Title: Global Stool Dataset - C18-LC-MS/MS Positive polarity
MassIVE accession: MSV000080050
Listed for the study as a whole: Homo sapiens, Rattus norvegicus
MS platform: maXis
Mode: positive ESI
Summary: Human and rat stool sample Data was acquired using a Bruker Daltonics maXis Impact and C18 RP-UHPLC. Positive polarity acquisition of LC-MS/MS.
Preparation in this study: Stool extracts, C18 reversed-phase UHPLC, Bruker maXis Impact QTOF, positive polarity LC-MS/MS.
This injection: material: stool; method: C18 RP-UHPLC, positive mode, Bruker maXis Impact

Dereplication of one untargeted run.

Spectrum(spectrum_id=1, rt_s=528, prec_mz=520.3406, charge="1+", Mz=np.array([98.984, 104.107, 125.000, 166.059, 184.073, 185.077, 258.106, 337.275, 502.329, 520.339]), ab=np.array([0.03, 0.19, 0.07, 0.05, 1.00, 0.06, 0.03, 0.04, 0.06, 0.18]), ion=["", "C5H14NO+", "C2H6O4P+", "", "C5H15NO4P+", "", "", "", "C26H49NO6P+ (loss of H2O)", "precursor"])
Annotation: LPC 18:2, C26H50NO7P, [M+H]+; lysophosphatidylcholine by its class-specific fragments.

Spectrum(spectrum_id=2, rt_s=534, prec_mz=328.1910, charge="1+", Mz=np.array([91.052, 96.042, 103.054, 131.049, 132.053, 152.107, 161.059, 167.129, 227.108, 328.191]), ab=np.array([0.05, 0.07, 0.27, 1.00, 0.09, 0.13, 0.41, 0.08, 0.06, 0.07]), ion=["", "", "C8H7+", "C9H7O+ (loss of C11H19NO2)", "", "C9H14NO+ (loss of C11H12O2)", "C10H9O2+ (loss of C10H17NO)", "", "", "precursor"])
Annotation: Ion formula C20H26NO3+; adduct and structure open. Estimated probability 1.00.

Spectrum(spectrum_id=3, rt_s=544, prec_mz=454.2926, charge="1+", Mz=np.array([98.983, 155.009, 155.073, 156.075, 239.235, 257.241, 282.278, 283.275, 313.273, 314.275]), ab=np.array([0.10, 0.14, 0.11, 0.08, 0.07, 0.06, 0.19, 0.07, 1.00, 0.19]), ion=["H4O4P+", "C3H8O5P+", "C11H9N+•", "", "C16H31O+", "", "C18H36NO+ (loss of C3H9O6P)", "", "C19H37O3+ (loss of C2H8NO4P)", ""])
Annotation: [M+H]+ of LPE 16:0, C21H44NO7P (rule-based lipid annotation).

Spectrum(spectrum_id=4, rt_s=547, prec_mz=496.3408, charge="1+", Mz=np.array([104.107, 125.000, 166.065, 184.073, 185.076, 258.109, 313.272, 478.337, 479.327, 496.340]), ab=np.array([0.23, 0.05, 0.04, 1.00, 0.06, 0.02, 0.05, 0.04, 0.03, 0.19]), ion=["C5H14NO+", "C2H6O4P+", "", "C5H15NO4P+", "", "", "C19H37O3+ (loss of C5H14NO4P)", "", "", "precursor"])
Annotation: lysophosphatidylcholine; LPC 16:0; C24H50NO7P; [M+H]+.

Spectrum(spectrum_id=5, rt_s=549, prec_mz=496.3408, charge="1+", Mz=np.array([104.106, 124.998, 166.063, 184.073, 185.075, 186.078, 258.108, 313.273, 478.328, 496.343]), ab=np.array([0.22, 0.09, 0.02, 1.00, 0.08, 0.03, 0.04, 0.06, 0.04, 0.28]), ion=["C5H14NO+", "", "", "C5H15NO4P+", "", "", "C8H21NO6P+", "C19H37O3+ (loss of C5H14NO4P)", "", "precursor"])
Annotation: Fragments are those of a lysophosphatidylcholine. Mass fits LPC 16:0, C24H50NO7P, as [M+H]+.

Spectrum(spectrum_id=6, rt_s=550, prec_mz=967.7017, charge="1+", Mz=np.array([141.055, 155.068, 156.070, 205.106, 455.346, 495.345, 496.347, 497.347, 513.358, 967.705]), ab=np.array([0.04, 0.06, 0.03, 0.03, 0.03, 1.00, 0.30, 0.09, 0.05, 0.12]), ion=["", "C6H12NaO3+", "", "", "", "", "", "", "C32H49O5+", "precursor"])
Annotation: Ion formula C60H96NaO8+; adduct and structure open. Estimated probability 0.97.

Spectrum(spectrum_id=7, rt_s=563, prec_mz=522.3550, charge="1+", Mz=np.array([104.107, 124.999, 135.116, 166.061, 184.072, 185.076, 258.109, 339.287, 504.342, 522.357]), ab=np.array([0.18, 0.07, 0.02, 0.02, 1.00, 0.09, 0.03, 0.03, 0.07, 0.13]), ion=["C5H14NO+", "C2H6O4P+", "", "", "C5H15NO4P+", "", "", "", "C26H51NO6P+ (loss of H2O)", "precursor"])
Annotation: [M+H]+ of LPC 18:1, C26H52NO7P (rule-based lipid annotation). The chain is known only by its carbons and double bonds.

Spectrum(spectrum_id=8, rt_s=570, prec_mz=593.3337, charge="1+", Mz=np.array([180.102, 181.104, 273.157, 299.138, 300.142, 301.155, 302.158, 303.159, 305.184, 344.176]), ab=np.array([0.46, 0.05, 0.03, 0.09, 0.03, 1.00, 0.20, 0.02, 0.03, 0.02]), ion=["C10H14NO2+", "", "", "C17H19N2O3+", "", "C17H21N2O3+", "", "", "", ""])
Annotation: Ion formula C33H45N4O6+; adduct and structure open. Estimated probability 1.00.
